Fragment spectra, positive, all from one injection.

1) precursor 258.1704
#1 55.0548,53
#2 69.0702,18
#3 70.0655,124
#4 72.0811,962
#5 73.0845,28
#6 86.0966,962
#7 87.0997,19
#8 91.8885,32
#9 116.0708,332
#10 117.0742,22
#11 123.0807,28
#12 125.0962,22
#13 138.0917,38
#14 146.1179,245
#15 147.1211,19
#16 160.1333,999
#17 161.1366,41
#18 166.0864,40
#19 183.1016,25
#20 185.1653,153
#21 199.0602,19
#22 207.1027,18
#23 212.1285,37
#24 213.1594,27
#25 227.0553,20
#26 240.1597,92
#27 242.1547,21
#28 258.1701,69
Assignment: C13H24NO4+; most likely C13H23NO4 as [M+H]+. No structure assigned. Confidence 0.87. Eluted at 171 s.
Ranked candidates for C13H23NO4 [M+H]+: CCCCCC(O)CC(=O)N1CCCC1C(=O)O (in silico) 0.12; none of these 0.88
Peak assignments: 55.0548: C4H7+; 70.0655: C4H8N+ (C9H16O4 lost); 72.0811: C4H10N+ (C9H14O4 lost); 86.0966: C5H12N+ (C8H12O4 lost); 116.0708: C5H10NO2+ (C8H14O2 lost); 146.1179: C7H16NO2+ (C6H8O2 lost); 160.1333: C8H18NO2+ (C5H6O2 lost); 240.1597: C13H22NO3+ (H2O lost); 258.1701: precursor

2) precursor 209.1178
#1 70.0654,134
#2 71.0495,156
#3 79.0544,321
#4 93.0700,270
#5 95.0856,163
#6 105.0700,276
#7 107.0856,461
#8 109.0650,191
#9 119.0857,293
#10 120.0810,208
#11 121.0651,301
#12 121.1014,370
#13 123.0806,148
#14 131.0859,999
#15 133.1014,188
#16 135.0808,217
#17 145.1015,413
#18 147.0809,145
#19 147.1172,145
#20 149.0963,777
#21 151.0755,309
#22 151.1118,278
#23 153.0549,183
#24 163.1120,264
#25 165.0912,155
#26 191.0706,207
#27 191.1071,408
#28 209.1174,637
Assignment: Formula only (level 4): ion C12H17O3+; adduct uncertain. Eluted at 163 s.
Peak assignments: 71.0495: C4H7O+ (C8H10O2 lost); 79.0544: C6H7+ (C6H10O3 lost); 93.0700: C7H9+ (C5H8O3 lost); 95.0856: C7H11+ (C5H6O3 lost); 105.0700: C8H9+ (C4H8O3 lost); 107.0856: C8H11+ (C4H6O3 lost); 109.0650: C7H9O+ (C5H8O2 lost); 119.0857: C9H11+ (C3H6O3 lost); 121.0651: C8H9O+ (C4H8O2 lost); 121.1014: C9H13+ (C3H4O3 lost); 123.0806: C8H11O+ (C4H6O2 lost); 131.0859: C10H11+ (C2H6O3 lost); 133.1014: C10H13+ (C2H4O3 lost); 135.0808: C9H11O+ (C3H6O2 lost); 145.1015: C11H13+ (CH2O2 + H2O lost); 147.0809: C10H11O+ (C2H6O2 lost); 147.1172: C11H15+ (CH2O3 lost); 149.0963: C10H13O+ (C2H4O2 lost); 151.0755: C9H11O2+ (C3H6O lost); 151.1118: C10H15O+ (C2H2O2 lost); 153.0549: C8H9O3+ (C4H8 lost); 163.1120: C11H15O+ (CH2O2 lost); 165.0912: C10H13O2+ (C2H4O lost); 191.1071: C12H15O2+ (H2O lost); 209.1174: precursor

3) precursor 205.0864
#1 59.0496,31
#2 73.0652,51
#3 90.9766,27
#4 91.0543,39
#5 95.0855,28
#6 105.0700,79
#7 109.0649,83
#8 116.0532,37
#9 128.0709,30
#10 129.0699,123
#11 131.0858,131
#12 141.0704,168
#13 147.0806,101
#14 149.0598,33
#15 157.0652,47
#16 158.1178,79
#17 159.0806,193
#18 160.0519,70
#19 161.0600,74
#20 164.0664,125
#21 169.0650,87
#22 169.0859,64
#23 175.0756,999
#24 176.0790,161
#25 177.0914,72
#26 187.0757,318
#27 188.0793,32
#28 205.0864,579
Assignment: The ion is C12H13O3+. Confidence 1.00. Eluted at 168 s.
Peak assignments: 73.0652: C4H9O+ (C8H4O2 lost); 105.0700: C8H9+ (C4H4O3 lost); 109.0649: C7H9O+ (C5H4O2 lost); 129.0699: C10H9+ (C2H4O3 lost); 131.0858: C10H11+ (C2H2O3 lost); 141.0704: C11H9+ (CH2O2 + H2O lost); 147.0806: C10H11O+ (C2H2O2 lost); 157.0652: C11H9O+ (CH4O2 lost); 159.0806: C11H11O+ (CH2O2 lost); 161.0600: C10H9O2+ (C2H4O lost); 169.0650: C12H9O+ (2 H2O lost); 175.0756: C11H11O2+ (CH2O lost); 177.0914: C11H13O2+ (CO lost); 187.0757: C12H11O2+ (H2O lost); 205.0864: precursor

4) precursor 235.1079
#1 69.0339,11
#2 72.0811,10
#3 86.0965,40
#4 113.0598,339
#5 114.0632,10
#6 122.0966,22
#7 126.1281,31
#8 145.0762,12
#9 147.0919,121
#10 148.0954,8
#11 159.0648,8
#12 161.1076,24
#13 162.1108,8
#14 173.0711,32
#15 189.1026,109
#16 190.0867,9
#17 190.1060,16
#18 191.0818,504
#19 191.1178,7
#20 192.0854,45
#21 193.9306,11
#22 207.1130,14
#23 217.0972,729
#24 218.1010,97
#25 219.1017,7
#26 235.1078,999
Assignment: The ion is C12H15N2O3+. Confidence 1.00. Eluted at 166 s.
Peak assignments: 113.0598: C6H9O2+ (C6H6N2O lost); 147.0919: C9H11N2+ (C3H4O3 lost); 173.0711: C10H9N2O+ (C2H6O2 lost); 189.1026: C11H13N2O+ (CH2O2 lost); 191.0818: C10H11N2O2+ (C2H4O lost); 217.0972: C12H13N2O2+ (H2O lost); 235.1078: precursor

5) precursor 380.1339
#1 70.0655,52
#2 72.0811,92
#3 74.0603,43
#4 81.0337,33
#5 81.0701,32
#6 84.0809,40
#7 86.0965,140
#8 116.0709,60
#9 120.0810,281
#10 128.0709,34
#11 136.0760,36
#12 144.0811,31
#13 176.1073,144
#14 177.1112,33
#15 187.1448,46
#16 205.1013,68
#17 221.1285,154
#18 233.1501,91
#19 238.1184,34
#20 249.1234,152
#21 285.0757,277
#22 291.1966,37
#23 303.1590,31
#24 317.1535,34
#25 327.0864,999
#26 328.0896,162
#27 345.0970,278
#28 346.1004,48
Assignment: The ion is C18H22NO8+. Confidence 0.96. Eluted at 170 s.
Peak assignments: 176.1073: C11H14NO+; 205.1013: C16H13+ (C2H9NO8 lost); 285.0757: C16H13O5+ (C2H9NO3 lost); 327.0864: C18H15O6+ (2 H2O + NH3 lost); 345.0970: C18H17O7+ (H2O + NH3 lost)

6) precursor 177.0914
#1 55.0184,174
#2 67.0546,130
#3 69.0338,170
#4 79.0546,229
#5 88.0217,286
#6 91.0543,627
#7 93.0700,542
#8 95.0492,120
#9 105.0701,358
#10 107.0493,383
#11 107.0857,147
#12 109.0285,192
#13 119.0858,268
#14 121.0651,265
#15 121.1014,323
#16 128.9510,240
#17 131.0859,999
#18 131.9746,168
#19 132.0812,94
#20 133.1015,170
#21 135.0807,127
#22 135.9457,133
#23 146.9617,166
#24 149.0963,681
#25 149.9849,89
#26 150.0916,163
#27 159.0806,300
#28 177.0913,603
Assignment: The ion is C11H13O2+. Confidence 1.00. Eluted at 163 s.
Peak assignments: 55.0184: C3H3O+ (C8H10O lost); 67.0546: C5H7+ (C6H6O2 lost); 69.0338: C4H5O+ (C7H8O lost); 79.0546: C6H7+ (C5H6O2 lost); 91.0543: C7H7+ (C4H6O2 lost); 93.0700: C7H9+ (C4H4O2 lost); 95.0492: C6H7O+ (C5H6O lost); 105.0701: C8H9+ (C3H4O2 lost); 107.0493: C7H7O+ (C4H6O lost); 107.0857: C8H11+ (C3H2O2 lost); 109.0285: C6H5O2+ (C5H8 lost); 119.0858: C9H11+ (C2H2O2 lost); 121.0651: C8H9O+ (C3H4O lost); 121.1014: C9H13+ (C2O2 lost); 131.0859: C10H11+ (CH2O2 lost); 133.1015: C10H13+ (CO2 lost); 135.0807: C9H11O+ (C2H2O lost); 149.0963: C10H13O+ (CO lost); 159.0806: C11H11O+ (H2O lost); 177.0913: precursor

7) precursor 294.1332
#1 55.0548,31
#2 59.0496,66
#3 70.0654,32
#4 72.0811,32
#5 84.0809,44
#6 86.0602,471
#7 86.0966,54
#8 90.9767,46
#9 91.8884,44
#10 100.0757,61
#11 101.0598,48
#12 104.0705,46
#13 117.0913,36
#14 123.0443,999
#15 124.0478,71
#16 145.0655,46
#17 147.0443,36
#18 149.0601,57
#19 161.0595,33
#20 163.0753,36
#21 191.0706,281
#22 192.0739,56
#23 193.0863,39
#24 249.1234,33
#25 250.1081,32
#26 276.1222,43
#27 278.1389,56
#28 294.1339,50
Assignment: The ion is C15H20NO5+. Confidence 1.00. Eluted at 164 s.
Peak assignments: 59.0496: C3H7O+; 84.0809: C5H10N+; 86.0602: C4H8NO+; 86.0966: C5H12N+; 100.0757: C5H10NO+ (C10H10O4 lost); 101.0598: C5H9O2+ (C10H11NO3 lost); 104.0705: C4H10NO2+ (C11H10O3 lost); 123.0443: C7H7O2+ (C8H13NO3 lost); 145.0655: C10H9O+ (C5H11NO4 lost); 149.0601: C9H9O2+ (C6H11NO3 lost); 191.0706: C11H11O3+ (C4H9NO2 lost); 294.1339: precursor

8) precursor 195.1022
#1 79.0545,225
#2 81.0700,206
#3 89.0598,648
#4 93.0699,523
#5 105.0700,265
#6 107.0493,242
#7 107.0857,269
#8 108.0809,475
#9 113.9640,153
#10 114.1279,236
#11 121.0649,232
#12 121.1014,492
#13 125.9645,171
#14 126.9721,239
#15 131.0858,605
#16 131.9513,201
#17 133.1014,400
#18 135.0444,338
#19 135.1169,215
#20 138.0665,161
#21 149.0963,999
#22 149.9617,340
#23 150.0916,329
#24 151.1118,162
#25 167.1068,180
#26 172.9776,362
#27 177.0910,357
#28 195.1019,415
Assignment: The ion is C11H15O3+. This ion alone may not settle the call. Confidence 0.95. Eluted at 165 s.
Peak assignments: 79.0545: C6H7+ (C5H8O3 lost); 81.0700: C6H9+ (C5H6O3 lost); 93.0699: C7H9+ (C4H6O3 lost); 105.0700: C8H9+ (C3H6O3 lost); 107.0493: C7H7O+ (C4H8O2 lost); 107.0857: C8H11+ (C3H4O3 lost); 121.0649: C8H9O+ (C3H6O2 lost); 121.1014: C9H13+ (C2H2O3 lost); 131.0858: C10H11+ (CH2O2 + H2O lost); 133.1014: C10H13+ (CH2O3 lost); 135.0444: C8H7O2+ (C3H8O lost); 149.0963: C10H13O+ (CH2O2 lost); 151.1118: C10H15O+ (CO2 lost); 167.1068: C10H15O2+ (CO lost); 177.0910: C11H13O2+ (H2O lost); 195.1019: precursor

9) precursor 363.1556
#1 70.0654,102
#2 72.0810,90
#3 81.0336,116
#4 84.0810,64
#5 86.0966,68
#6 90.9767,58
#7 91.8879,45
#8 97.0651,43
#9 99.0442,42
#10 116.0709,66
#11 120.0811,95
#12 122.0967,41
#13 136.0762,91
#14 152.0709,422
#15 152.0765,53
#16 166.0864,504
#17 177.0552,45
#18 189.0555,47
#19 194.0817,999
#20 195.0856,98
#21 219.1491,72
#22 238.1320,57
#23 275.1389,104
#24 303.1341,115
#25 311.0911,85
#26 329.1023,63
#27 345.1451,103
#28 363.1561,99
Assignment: C18H23N2O6+; most likely C18H22N2O6 as [M+H]+. No structure assigned. Confidence 0.93. Eluted at 164 s.
Peak assignments: 70.0654: C4H8N+; 72.0810: C4H10N+; 81.0336: C5H5O+; 84.0810: C5H10N+; 86.0966: C5H12N+; 97.0651: C6H9O+; 99.0442: C5H7O2+; 116.0709: C5H10NO2+; 120.0811: C8H10N+; 122.0967: C8H12N+; 136.0762: C8H10NO+; 152.0709: C8H10NO2+; 166.0864: C9H12NO2+ (C9H11NO4 lost); 177.0552: C10H9O3+ (C8H14N2O3 lost); 189.0555: C11H9O3+ (C7H14N2O3 lost); 194.0817: C10H12NO3+ (C8H11NO3 lost); 219.1491: C13H19N2O+ (C5H4O5 lost); 275.1389: C15H19N2O3+ (C3H4O3 lost); 303.1341: C16H19N2O4+ (C2H4O2 lost); 345.1451: C18H21N2O5+ (H2O lost); 363.1561: precursor

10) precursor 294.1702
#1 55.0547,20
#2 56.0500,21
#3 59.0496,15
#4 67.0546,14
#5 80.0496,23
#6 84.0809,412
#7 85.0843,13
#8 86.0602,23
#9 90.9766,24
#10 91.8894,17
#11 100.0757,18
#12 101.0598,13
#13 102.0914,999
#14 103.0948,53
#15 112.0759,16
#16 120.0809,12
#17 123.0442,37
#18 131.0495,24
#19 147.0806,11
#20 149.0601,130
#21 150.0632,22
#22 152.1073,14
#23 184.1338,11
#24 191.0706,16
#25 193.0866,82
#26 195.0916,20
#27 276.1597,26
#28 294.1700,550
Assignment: The ion is C16H24NO4+. Confidence 1.00. Eluted at 169 s.
Peak assignments: 84.0809: C5H10N+; 102.0914: C5H12NO+ (C11H12O3 lost); 149.0601: C9H9O2+ (C7H15NO2 lost); 193.0866: C11H13O3+ (C5H11NO lost); 294.1700: precursor

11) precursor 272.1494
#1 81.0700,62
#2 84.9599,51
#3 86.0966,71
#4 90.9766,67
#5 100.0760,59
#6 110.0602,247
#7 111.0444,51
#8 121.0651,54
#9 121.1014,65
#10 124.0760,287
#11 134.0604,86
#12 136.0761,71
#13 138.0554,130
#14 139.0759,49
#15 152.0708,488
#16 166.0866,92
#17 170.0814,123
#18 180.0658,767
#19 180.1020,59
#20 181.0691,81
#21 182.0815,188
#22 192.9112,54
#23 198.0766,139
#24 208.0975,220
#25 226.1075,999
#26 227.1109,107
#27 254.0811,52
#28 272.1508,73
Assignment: C13H22NO5+; most likely C13H21NO5 as [M+H]+. No structure assigned. Confidence 0.93. Eluted at 162 s.
Peak assignments: 81.0700: C6H9+ (C7H13NO5 lost); 86.0966: C5H12N+ (C8H10O5 lost); 100.0760: C5H10NO+ (C8H12O4 lost); 110.0602: C6H8NO+ (C7H14O4 lost); 111.0444: C6H7O2+ (C7H15NO3 lost); 121.0651: C8H9O+ (C5H13NO4 lost); 121.1014: C9H13+ (C4H9NO5 lost); 124.0760: C7H10NO+ (C6H12O4 lost); 134.0604: C8H8NO+ (C5H14O4 lost); 136.0761: C8H10NO+ (C5H12O4 lost); 138.0554: C7H8NO2+ (C6H14O3 lost); 139.0759: C8H11O2+ (C5H11NO3 lost); 152.0708: C8H10NO2+ (C5H12O3 lost); 166.0866: C9H12NO2+ (C4H10O3 lost); 170.0814: C8H12NO3+ (C5H10O2 lost); 180.1020: C10H14NO2+ (C3H8O3 lost); 182.0815: C9H12NO3+ (C4H10O2 lost); 198.0766: C9H12NO4+ (C4H10O lost); 208.0975: C11H14NO3+ (C2H8O2 lost); 226.1075: C11H16NO4+ (C2H6O lost); 272.1508: precursor

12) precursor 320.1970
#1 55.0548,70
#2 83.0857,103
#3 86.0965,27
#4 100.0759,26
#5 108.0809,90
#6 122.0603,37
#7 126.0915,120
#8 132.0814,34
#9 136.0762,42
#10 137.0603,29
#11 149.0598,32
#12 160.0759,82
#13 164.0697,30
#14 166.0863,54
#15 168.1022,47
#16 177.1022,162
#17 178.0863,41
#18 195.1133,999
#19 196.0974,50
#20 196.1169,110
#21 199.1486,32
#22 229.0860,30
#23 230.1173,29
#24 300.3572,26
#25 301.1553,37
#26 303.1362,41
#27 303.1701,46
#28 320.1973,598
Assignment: Best formula C17H25N3O3 as [M+H]+; not identified further. Eluted at 168 s.
Peak assignments: 55.0548: C4H7+; 83.0857: C6H11+; 108.0809: C7H10N+; 126.0915: C7H12NO+ (C10H14N2O2 lost); 136.0762: C8H10NO+ (C9H16N2O2 lost); 160.0759: C10H10NO+ (C7H16N2O2 lost); 166.0863: C9H12NO2+ (C8H14N2O lost); 168.1022: C9H14NO2+ (C8H12N2O lost); 177.1022: C10H13N2O+ (C7H13NO2 lost); 178.0863: C10H12NO2+ (C7H14N2O lost); 195.1133: C10H15N2O2+ (C7H11NO lost); 196.0974: C10H14NO3+ (C7H12N2 lost); 303.1701: C17H23N2O3+ (NH3 lost); 320.1973: precursor
